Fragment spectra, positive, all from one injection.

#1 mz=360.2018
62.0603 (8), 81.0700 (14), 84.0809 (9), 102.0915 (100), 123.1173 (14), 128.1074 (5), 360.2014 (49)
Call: Ion C17H30NO7+, likely [M+H]+ of C17H29NO7; structure open. Estimated probability 0.91. RT 3.4 min.
Structure candidates for C17H29NO7 [M+H]+, most likely first: CC1(C)CC(OC(=O)CC(CC(=O)O)C(=O)O)CC(C)(C)N1CCO (in silico), p=0.13; none of these, p=0.87
Peak formulas, by exact mass: 360.2014 precursor; 128.1074 C7H14NO+; 123.1173 C9H15+; 102.0915 C5H12NO+; 84.0809 C5H10N+; 81.0700 C6H9+; 62.0603 C2H8NO+

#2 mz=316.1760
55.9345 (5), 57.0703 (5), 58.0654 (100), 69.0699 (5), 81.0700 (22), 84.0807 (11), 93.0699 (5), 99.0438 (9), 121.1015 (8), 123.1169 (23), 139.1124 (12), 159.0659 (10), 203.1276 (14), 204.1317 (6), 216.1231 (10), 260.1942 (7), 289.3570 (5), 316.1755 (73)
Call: The ion is C15H26NO6+. Estimated probability 0.94. RT 3.5 min.
Peak formulas, by exact mass: 316.1755 precursor; 216.1231 C10H18NO4+; 203.1276 C10H19O4+; 159.0659 C7H11O4+; 139.1124 C9H15O+; 123.1169 C9H15+; 121.1015 C9H13+; 99.0438 C5H7O2+; 93.0699 C7H9+; 84.0807 C5H10N+; 81.0700 C6H9+; 69.0699 C5H9+; 58.0654 C3H8N+; 57.0703 C4H9+

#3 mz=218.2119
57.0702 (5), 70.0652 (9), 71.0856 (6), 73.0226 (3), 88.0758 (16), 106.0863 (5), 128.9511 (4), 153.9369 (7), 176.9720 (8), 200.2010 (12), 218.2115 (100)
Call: The ion is C12H28NO2+. Estimated probability 1.00. RT 4.8 min.
Peak formulas, by exact mass: 218.2115 precursor; 200.2010 C12H26NO+ (loss of H2O); 71.0856 C5H11+; 57.0702 C4H9+

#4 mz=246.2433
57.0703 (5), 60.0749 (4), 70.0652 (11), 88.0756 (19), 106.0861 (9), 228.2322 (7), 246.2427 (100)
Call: The ion is C14H32NO2+. Estimated probability 1.00. RT 5.5 min.
Peak formulas, by exact mass: 246.2427 precursor; 228.2322 C14H30NO+ (loss of H2O); 57.0703 C4H9+

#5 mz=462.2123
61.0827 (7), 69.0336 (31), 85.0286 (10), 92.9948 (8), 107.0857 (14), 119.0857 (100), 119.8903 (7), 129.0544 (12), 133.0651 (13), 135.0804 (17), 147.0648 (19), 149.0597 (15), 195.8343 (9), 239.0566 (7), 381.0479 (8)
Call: Ion C24H32NO8+, likely [M+NH4]+ of C24H28O8; structure open. Estimated probability 0.95. RT 5.8 min.
Peak formulas, by exact mass: 149.0597 C9H9O2+; 147.0648 C6H11O4+; 135.0804 C9H11O+; 133.0651 C9H9O+; 129.0544 C6H9O3+; 119.0857 C9H11+; 107.0857 C8H11+; 85.0286 C4H5O2+; 69.0336 C4H5O+

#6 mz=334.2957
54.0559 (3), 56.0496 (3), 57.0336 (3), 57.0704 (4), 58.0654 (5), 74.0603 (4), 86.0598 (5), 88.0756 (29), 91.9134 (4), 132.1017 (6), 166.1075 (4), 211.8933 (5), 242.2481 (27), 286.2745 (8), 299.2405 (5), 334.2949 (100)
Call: The ion is C18H40NO4+. Estimated probability 0.97. RT 6.1 min.
Peak formulas, by exact mass: 334.2949 precursor; 286.2745 C17H36NO2+ (loss of CH4O2); 242.2481 C15H32NO+ (loss of C3H8O3); 166.1075 C6H16NO4+; 132.1017 C6H14NO2+; 88.0756 C4H10NO+; 86.0598 C4H8NO+; 74.0603 C3H8NO+; 58.0654 C3H8N+; 57.0704 C4H9+; 57.0336 C3H5O+; 56.0496 C3H6N+

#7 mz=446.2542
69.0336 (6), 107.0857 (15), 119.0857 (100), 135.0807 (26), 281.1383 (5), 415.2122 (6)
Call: The ion is C25H36NO6+. Estimated probability 1.00. RT 6.7 min.
Peak formulas, by exact mass: 415.2122 C24H31O6+ (loss of CH5N); 281.1383 C15H21O5+; 135.0807 C9H11O+; 119.0857 C9H11+; 107.0857 C8H11+; 69.0336 C4H5O+

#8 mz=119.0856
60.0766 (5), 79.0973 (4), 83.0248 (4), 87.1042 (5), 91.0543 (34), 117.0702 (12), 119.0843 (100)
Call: The ion is C9H11+. Estimated probability 1.00. RT 6.8 min.
Peak formulas, by exact mass: 119.0843 precursor; 91.0543 C7H7+ (loss of C2H4)

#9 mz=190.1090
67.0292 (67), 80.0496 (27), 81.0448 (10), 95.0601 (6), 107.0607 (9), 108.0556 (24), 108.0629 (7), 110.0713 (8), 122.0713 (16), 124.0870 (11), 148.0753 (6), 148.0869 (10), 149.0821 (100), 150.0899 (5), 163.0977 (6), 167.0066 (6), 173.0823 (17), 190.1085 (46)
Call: The ion is C9H12N5+. Estimated probability 0.99. RT 9.8 min.
Peak formulas, by exact mass: 190.1085 precursor; 173.0823 C9H9N4+ (loss of NH3); 163.0977 C8H11N4+ (loss of HCN); 149.0821 C7H9N4+ (loss of C2H3N); 148.0869 C8H10N3+ (loss of CH2N2); 124.0870 C6H10N3+ (loss of C3H2N2); 122.0713 C6H8N3+ (loss of C3H4N2); 110.0713 C5H8N3+ (loss of C4H4N2); 108.0556 C5H6N3+ (loss of C4H6N2); 107.0607 C6H7N2+ (loss of C3H5N3); 95.0601 C5H7N2+ (loss of C4H5N3); 81.0448 C4H5N2+; 80.0496 C5H6N+; 67.0292 C3H3N2+

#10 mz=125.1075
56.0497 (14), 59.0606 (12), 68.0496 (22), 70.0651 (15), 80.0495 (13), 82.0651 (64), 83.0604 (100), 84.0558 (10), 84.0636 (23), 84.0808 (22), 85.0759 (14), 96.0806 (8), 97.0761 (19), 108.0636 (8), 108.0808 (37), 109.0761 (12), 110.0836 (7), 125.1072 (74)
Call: The ion is C7H13N2+. Estimated probability 0.98. RT 9.9 min.
Peak formulas, by exact mass: 125.1072 precursor; 109.0761 C6H9N2+ (loss of CH4); 108.0808 C7H10N+ (loss of NH3); 97.0761 C5H9N2+ (loss of C2H4); 96.0806 C6H10N+ (loss of CH3N); 85.0759 C4H9N2+ (loss of C3H4); 84.0808 C5H10N+ (loss of C2H3N); 83.0604 C4H7N2+ (loss of C3H6); 82.0651 C5H8N+ (loss of C2H5N); 80.0495 C5H6N+ (loss of C2H7N); 70.0651 C4H8N+ (loss of C3H5N); 68.0496 C4H6N+ (loss of C3H7N); 59.0606 C2H7N2+ (loss of C5H6); 56.0497 C3H6N+ (loss of C4H7N)

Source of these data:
MS platform: Q Exactive
Run type: blank
Data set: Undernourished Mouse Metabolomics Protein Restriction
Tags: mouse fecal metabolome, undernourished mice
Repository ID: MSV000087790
